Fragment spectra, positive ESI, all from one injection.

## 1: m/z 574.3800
59.050[724] <C3H7O+>, 70.065[221], 72.081[197], 84.045[48], 84.081[48], 86.096[405], 89.060[44] <C4H9O2+>, 103.075[144] <C5H11O2+>, 104.053[40], 110.072[105], 117.091[59] <C6H13O2+>, 120.081[67], 129.103[46], 131.070[999] <C6H11O3+>
ID: Ion formula C26H56NO12+; adduct and structure open. Confidence 0.93. Observed at 4.1 min.

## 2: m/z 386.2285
70.065[703] <C4H8N+>, 72.081[224] <C4H10N+>, 84.081[317] <C5H10N+>, 86.097[471] <C5H12N+>, 110.071[695] <C5H8N3+>, 112.087[72] <C5H10N3+>, 116.071[76] <C5H10NO2+>, 129.102[139], 156.077[303] <C6H10N3O2+>, 169.880[67], 175.119[258], 272.170[222], 340.224[315] <C17H30N3O4+ loss of CH2O2>, 386.230[999] <C18H32N3O6+ (precursor)>
ID: Ion formula probably C18H32N3O6+. Confidence 0.74. Observed at 1.3 min.

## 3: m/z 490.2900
50.071[29], 50.073[35], 54.933[34], 82.019[36], 86.096[235] <C5H12N+>, 104.107[873] <C5H14NO+>, 125.000[54] <C2H6O4P+>, 146.050[44], 184.074[999] <C5H15NO4P+>, 191.867[39], 225.750[44], 311.285[43], 418.452[41], 437.326[60]
ID: Likely formula C24H44NO7P ([M+H]+, ion C24H45NO7P+). Confidence 0.97. Observed at 5.3 min.

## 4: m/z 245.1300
70.066[999] <C4H8N+ loss of C10H9NO2>, 72.081[328] <C4H10N+ loss of C10H7NO2>, 84.045[431] <C4H6NO+ loss of C10H11NO>, 84.081[802] <C5H10N+ loss of C9H7NO2>, 86.097[566] <C5H12N+ loss of C9H5NO2>, 87.055[277] <C3H7N2O+ loss of C11H10O>, 102.055[575] <C4H8NO2+ loss of C10H9N>, 121.065[189] <C8H9O+ loss of C6H8N2O>, 129.102[446], 130.086[314] <C6H12NO2+ loss of C8H5N>, 147.113[399], 157.061[199], 217.135[203], 245.128[194] <C14H17N2O2+ (precursor)>
ID: Ion formula C14H17N2O2+; adduct and structure open. Confidence 0.90. Observed at 0.6 min.

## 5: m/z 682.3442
70.066[543] <C4H8N+>, 72.081[290] <C4H10N+>, 84.045[194] <C4H6NO+>, 86.097[696] <C5H12N+>, 101.071[188] <C4H9N2O+>, 110.071[198] <C5H8N3+>, 120.081[903] <C8H10N+>, 129.102[221], 130.050[481] <C5H8NO3+>, 136.076[212] <C8H10NO+>, 147.076[999] <C5H11N2O3+>, 173.129[884] <C8H17N2O2+>, 201.124[544] <C9H17N2O3+>, 294.144[426]
ID: Likely formula C30H47N7O11 ([M+H]+, ion C30H48N7O11+). Confidence 0.92. Observed at 2.5 min.

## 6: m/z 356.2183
70.065[51] <C4H8N+>, 72.081[97] <C4H10N+>, 84.081[74] <C5H10N+>, 86.096[105] <C5H12N+>, 95.060[60] <C5H7N2+>, 110.071[607] <C5H8N3+>, 111.921[44], 112.087[51] <C5H10N3+>, 129.102[70], 156.077[294] <C6H10N3O2+>, 192.079[53], 198.800[57], 310.213[206] <C16H28N3O3+ loss of CH2O2>, 356.218[999] <C17H30N3O5+ (precursor)>
ID: Likely formula C17H29N3O5 ([M+H]+, ion C17H30N3O5+). Confidence 0.84. Observed at 1.6 min.

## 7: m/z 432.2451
70.065[370] <C4H8N+>, 72.081[455] <C4H10N+>, 84.045[278] <C4H6NO+>, 84.081[492] <C5H10N+>, 86.097[999] <C5H12N+>, 110.071[335] <C5H8N3+>, 129.102[449], 130.086[199] <C6H12NO2+>, 147.113[292] <C6H15N2O2+>, 173.092[146] <C7H13N2O3+>, 196.145[233] <C10H18N3O+>, 197.129[149] <C10H17N2O2+>, 214.155[156] <C10H20N3O2+>, 432.242[184] <C18H34N5O7+ (precursor)>
ID: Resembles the [M+H]+ spectrum of glutaminylleucyllysine (CC(C)CC(NC(=O)C(N)CCC(N)=O)C(=O)NC(CCCCN)C(=O)O, m/z 388.2554); the precursor differs by +CO2. That gives C18H33N5O7 ([M+H]+). The scaffold is a hypothesis. Observed at 0.5 min.

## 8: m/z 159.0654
55.935[199], 57.034[999] <C3H5O+ loss of C4H6O3>, 61.029[106] <C2H5O2+ loss of C5H6O2>, 72.045[81], 72.081[82], 90.948[83], 117.055[92] <C5H9O3+ loss of C2H2O>, 117.070[166], 128.951[137], 131.086[204], 132.081[115], 135.945[74], 146.961[146], 159.066[513] <C7H11O4+ (precursor)>
ID: Ion formula C7H11O4+; adduct and structure open. Possibly formed in the source. Confidence 0.94. Observed at 2.6 min.

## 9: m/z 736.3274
70.066[999] <C4H8N+>, 72.081[422] <C4H10N+>, 84.045[346] <C4H6NO+>, 84.081[345] <C5H10N+>, 86.096[890] <C5H12N+>, 102.055[106] <C4H8NO2+>, 110.072[497] <C5H8N3+>, 120.081[510] <C8H10N+>, 124.087[120] <C6H10N3+>, 127.087[100] <C6H11N2O+>, 129.103[399], 136.076[275] <C8H10NO+>, 169.097[99] <C8H13N2O2+>, 201.123[134] <C9H17N2O3+>
ID: Likely formula C34H47N7O10 ([M+Na]+, ion C34H47N7NaO10+). This ion alone may not settle the call. Confidence 0.91. Observed at 3.1 min.

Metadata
Sample origin: Mus musculus
Instrument: Q Exactive
Method: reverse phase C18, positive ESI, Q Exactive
Extract: methanol-water (1:1)
Study: ABX 3D Mouse Plates 1-16
Tags: 3DMouse
